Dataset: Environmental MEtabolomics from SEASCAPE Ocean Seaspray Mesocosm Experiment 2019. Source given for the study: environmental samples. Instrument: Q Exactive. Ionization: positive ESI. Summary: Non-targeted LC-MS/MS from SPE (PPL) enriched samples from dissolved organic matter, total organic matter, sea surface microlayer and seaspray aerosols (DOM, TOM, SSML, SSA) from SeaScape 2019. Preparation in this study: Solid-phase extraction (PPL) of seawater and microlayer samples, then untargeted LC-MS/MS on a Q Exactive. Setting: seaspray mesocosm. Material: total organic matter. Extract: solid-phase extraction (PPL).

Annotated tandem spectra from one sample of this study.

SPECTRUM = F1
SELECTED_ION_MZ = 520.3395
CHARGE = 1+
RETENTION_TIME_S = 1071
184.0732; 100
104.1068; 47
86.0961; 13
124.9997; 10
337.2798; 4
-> Lipid: LPC 18:2 (C26H50NO7P, [M+H]+).

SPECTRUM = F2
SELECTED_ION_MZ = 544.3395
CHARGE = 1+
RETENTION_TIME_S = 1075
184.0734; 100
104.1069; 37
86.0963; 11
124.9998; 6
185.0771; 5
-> Fragments are those of a lysophosphatidylcholine. Mass fits LPC 20:4, C28H50NO7P, as [M+H]+.

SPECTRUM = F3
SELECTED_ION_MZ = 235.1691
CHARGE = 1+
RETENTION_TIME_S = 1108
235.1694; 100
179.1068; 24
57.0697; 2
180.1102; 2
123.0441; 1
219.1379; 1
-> [M+H]+ of C15H22O2: 3,5-Ditert-butyl-4-hydroxybenzaldehyde, CC(C)(C)c1cc(C=O)cc(C(C)(C)C)c1O. (p = 0.91).
Candidates for C15H22O2 [M+H]+, with the chance of each: 91% 3,5-Ditert-butyl-4-hydroxybenzaldehyde, CC(C)(C)c1cc(C=O)cc(C(C)(C)C)c1O | 5% 3,5-Di-tert-butylsalicylaldehyde, CC(C)(C)c1cc(C=O)c(O)c(C(C)(C)C)c1 | 4% something else

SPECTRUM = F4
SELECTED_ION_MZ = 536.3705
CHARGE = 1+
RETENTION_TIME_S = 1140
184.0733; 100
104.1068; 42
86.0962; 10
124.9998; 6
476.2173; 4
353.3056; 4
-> Fragments are those of a lysophosphatidylcholine. Mass fits LPC 19:1, C27H54NO7P, as [M+H]+.

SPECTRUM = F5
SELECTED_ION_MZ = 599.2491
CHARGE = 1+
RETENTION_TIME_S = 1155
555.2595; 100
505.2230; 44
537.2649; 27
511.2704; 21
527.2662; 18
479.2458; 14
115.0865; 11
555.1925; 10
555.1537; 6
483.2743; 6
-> Likely formula C33H34N4O7 ([M+H]+, ion C33H35N4O7+). Class: Tetrapyrroles and derivatives. (p = 0.91)

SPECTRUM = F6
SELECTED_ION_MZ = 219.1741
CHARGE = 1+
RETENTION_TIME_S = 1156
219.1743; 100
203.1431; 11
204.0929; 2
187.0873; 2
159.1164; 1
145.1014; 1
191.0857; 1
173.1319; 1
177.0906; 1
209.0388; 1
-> The ion is C15H23O+. (p = 0.96)

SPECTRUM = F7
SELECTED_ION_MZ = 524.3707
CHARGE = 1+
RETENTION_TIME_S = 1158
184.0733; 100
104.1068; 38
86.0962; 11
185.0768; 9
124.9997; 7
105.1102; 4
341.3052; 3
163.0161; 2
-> Level 3: LPC 18:0 | C26H54NO7P | [M+H]+.

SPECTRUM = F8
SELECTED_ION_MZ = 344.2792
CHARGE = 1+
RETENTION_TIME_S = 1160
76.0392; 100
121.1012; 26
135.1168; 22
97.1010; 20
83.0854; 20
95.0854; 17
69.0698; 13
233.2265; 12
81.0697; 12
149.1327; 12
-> The ion is C19H38NO4+. (p = 1.00)

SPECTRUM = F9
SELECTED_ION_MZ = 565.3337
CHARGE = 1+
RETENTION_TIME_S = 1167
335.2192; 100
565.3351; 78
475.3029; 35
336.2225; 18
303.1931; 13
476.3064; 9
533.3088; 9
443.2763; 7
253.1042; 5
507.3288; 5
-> Likely formula C29H50O9 ([M+Na]+, ion C29H50NaO9+). (p = 0.98)

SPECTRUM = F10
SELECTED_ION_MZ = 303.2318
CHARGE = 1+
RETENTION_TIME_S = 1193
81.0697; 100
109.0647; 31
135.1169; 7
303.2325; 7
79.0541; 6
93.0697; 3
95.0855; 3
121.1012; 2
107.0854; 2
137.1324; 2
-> The ion is C20H31O2+. (p = 0.99)

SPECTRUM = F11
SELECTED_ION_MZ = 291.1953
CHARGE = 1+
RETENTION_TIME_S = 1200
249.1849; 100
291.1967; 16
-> The ion is C18H27O3+. (p = 0.99)

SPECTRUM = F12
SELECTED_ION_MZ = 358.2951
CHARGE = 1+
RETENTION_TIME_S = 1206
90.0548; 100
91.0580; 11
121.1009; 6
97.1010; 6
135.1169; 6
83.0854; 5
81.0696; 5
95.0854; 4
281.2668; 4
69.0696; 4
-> The ion is C20H40NO4+. Class: Carboxylic acids and derivatives. (p = 1.00)

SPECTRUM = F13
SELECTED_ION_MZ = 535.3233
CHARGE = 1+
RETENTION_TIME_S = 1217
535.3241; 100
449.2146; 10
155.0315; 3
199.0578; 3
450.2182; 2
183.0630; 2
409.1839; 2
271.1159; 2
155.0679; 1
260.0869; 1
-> Likely formula C28H48O8 ([M+Na]+, ion C28H48NaO8+). (p = 0.94)

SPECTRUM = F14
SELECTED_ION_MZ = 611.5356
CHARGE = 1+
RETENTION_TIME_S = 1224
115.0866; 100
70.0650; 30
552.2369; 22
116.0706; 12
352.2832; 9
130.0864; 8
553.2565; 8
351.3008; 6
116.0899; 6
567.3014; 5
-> Likely formula C36H70N2O5 ([M+H]+, ion C36H71N2O5+). Class: Carboxylic acids and derivatives. (p = 0.94).
Candidates for C36H70N2O5 [M+H]+, with the chance of each: 9% CCCCCCCCCCCCCCCC(=O)OC(CCCCCCC)CCCCCCC(=O)NC(CCCN)C(=O)O | 6% CCCCCCCCCCCCCCCC(=O)OC(CCCCCCCCCCCC)CC(=O)NC(CCCN)C(=O)O (in silico) | 85% something else

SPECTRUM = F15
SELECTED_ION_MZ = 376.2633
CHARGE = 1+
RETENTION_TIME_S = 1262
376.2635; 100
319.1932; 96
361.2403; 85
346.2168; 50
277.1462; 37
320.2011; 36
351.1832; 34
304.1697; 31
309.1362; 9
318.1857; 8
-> The ion is C26H34NO+. (p = 0.98)

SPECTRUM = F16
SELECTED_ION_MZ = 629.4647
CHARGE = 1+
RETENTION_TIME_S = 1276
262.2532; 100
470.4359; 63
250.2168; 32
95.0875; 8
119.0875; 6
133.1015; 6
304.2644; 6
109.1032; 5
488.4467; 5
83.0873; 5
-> Likely formula C34H65N2O6P ([M+H]+, ion C34H66N2O6P+). (p = 0.98)

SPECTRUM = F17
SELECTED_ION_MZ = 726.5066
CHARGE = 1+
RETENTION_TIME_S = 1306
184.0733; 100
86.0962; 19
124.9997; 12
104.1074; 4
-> Likely formula C40H72NO8P ([M+H]+, ion C40H73NO8P+). (p = 0.98)

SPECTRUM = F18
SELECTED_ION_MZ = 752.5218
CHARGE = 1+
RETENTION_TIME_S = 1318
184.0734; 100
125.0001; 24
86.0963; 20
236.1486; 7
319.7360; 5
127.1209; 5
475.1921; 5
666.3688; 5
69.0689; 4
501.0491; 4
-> Fragments are those of a phosphatidylcholine. Mass fits PC 34:5, C42H74NO8P, as [M+H]+.

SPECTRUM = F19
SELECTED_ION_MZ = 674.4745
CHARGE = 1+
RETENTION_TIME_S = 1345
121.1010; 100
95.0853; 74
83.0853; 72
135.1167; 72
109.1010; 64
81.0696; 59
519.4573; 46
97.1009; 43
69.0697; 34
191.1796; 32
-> Likely formula C36H68NO8P ([M+H]+, ion C36H69NO8P+). Class: Glycerophospholipids. (p = 1.00).
Candidates for C36H68NO8P [M+H]+, with the chance of each: 11% CCCCC=CCCCCCCCC(=O)OC(COC(=O)CCCCCCCC=CCCCCCC)COP(=O)(O)OCCNC | 11% CCCCC=CCCCCCCCC(=O)OCC(COP(=O)(O)OCCNC)OC(=O)CCCCCCCC=CCCCCCC | 78% something else

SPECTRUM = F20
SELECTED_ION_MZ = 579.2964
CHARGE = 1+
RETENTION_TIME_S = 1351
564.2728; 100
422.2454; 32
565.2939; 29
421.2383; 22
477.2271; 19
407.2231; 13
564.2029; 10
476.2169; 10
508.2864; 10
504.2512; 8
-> Likely formula C35H38N4O4 ([M+H]+, ion C35H39N4O4+). (p = 0.91).
Candidates for C35H38N4O4 [M+H]+, with the chance of each: 12% CCC1=C(C)C2=NC1=CC1=C(C)C3=C(O)CC(=C4NC(=C(C)C5=NC(=C2)C(C(C)=O)=C5C)C(C)C4CCC(=O)OC)C3=N1 | 6% CCC(O)=C1C2=NC(=C1C)C=C1NC(=C3CC(=O)C4=C(C)C(=CC5=NC(=C2)C(C)=C5CC)N=C34)C(CCC(=O)OC)C1C | 82% something else

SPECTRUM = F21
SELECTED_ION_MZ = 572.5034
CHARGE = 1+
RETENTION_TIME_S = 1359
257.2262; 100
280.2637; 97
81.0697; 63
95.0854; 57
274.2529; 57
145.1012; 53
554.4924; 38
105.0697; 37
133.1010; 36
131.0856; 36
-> Tentative composition C37H66NO3+. (p = 0.78)

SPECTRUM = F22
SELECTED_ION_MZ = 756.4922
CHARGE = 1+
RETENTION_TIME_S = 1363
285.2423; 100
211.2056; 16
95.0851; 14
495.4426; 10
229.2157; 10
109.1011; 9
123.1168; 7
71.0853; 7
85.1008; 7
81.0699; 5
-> Level 3: SQDG 14:0_14:0 | C37H70O12S | [M+NH4]+.

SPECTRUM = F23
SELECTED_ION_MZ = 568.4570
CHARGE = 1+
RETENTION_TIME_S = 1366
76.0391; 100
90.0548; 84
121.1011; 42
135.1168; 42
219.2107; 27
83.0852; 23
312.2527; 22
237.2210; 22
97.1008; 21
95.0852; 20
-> Likely formula C33H61NO6 ([M+H]+, ion C33H62NO6+). (p = 0.96)

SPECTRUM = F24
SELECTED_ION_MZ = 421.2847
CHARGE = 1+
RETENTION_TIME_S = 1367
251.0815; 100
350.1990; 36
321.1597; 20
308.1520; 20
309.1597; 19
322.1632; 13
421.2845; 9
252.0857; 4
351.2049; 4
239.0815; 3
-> Likely formula C27H36N2O2 ([M+H]+, ion C27H37N2O2+). (p = 1.00).
Candidates for C27H36N2O2 [M+H]+, with the chance of each: 10% 1-(2-ethylhexylamino)-4-(pentylamino)anthracene-9,10-dione, CCCCCNc1ccc(NCC(CC)CCCC)c2c1C(=O)c1ccccc1C2=O | 9% CCCCCCCCNc1ccc(NCCCCC)c2c1C(=O)c1ccccc1C2=O (in silico) | 9% CCCCC(CC)CNc1ccc(NCCC(C)C)c2c1C(=O)c1ccccc1C2=O | 72% something else

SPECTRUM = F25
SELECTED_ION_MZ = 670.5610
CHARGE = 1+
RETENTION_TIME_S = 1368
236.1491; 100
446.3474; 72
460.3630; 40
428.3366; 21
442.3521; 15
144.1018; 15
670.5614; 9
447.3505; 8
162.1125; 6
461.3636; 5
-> [M+H]+ of DGTS 29:0, C39H75NO7 (rule-based lipid annotation).

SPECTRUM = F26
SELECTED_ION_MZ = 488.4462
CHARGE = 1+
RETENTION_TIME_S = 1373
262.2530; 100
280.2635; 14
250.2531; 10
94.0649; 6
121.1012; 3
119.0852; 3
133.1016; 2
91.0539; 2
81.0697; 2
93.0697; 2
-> The ion is C32H58NO2+. (p = 0.99)

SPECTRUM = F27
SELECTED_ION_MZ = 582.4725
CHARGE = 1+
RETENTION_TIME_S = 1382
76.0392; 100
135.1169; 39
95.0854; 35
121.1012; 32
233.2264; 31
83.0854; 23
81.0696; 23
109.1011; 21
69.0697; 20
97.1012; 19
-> Likely formula C34H63NO6 ([M+H]+, ion C34H64NO6+). Class: Carboxylic acids and derivatives. (p = 0.90)

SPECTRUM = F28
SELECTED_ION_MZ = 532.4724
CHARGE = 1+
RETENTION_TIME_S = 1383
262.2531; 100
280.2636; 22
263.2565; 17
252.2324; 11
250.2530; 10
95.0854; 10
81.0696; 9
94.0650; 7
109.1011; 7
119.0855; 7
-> Likely formula C34H61NO3 ([M+H]+, ion C34H62NO3+). (p = 0.90)

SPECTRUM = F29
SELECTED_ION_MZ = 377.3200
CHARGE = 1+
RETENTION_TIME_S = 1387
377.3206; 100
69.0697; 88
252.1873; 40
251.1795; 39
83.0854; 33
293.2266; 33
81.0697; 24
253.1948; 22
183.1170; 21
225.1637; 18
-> The ion is C28H41+. (p = 1.00)

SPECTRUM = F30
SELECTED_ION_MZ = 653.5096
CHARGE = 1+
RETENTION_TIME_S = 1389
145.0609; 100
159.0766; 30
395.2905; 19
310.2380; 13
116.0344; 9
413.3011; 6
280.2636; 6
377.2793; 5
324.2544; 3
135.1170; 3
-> Likely formula C37H68N2O7 ([M+H]+, ion C37H69N2O7+). Class: Carboxylic acids and derivatives. (p = 0.99).
Candidates for C37H68N2O7 [M+H]+, with the chance of each: 46% CC(C)CCCCCCCC=CCCC(=O)OC(CCCCCCCCCCCC(C)C)CC(=O)NCC(=O)NC(CO)C(=O)O | 9% CCCCCC=CCCCCCCCC(=O)OC(CCCCCCCC)CCCCCCCC(=O)NCC(=O)NC(CO)C(=O)O | 45% something else
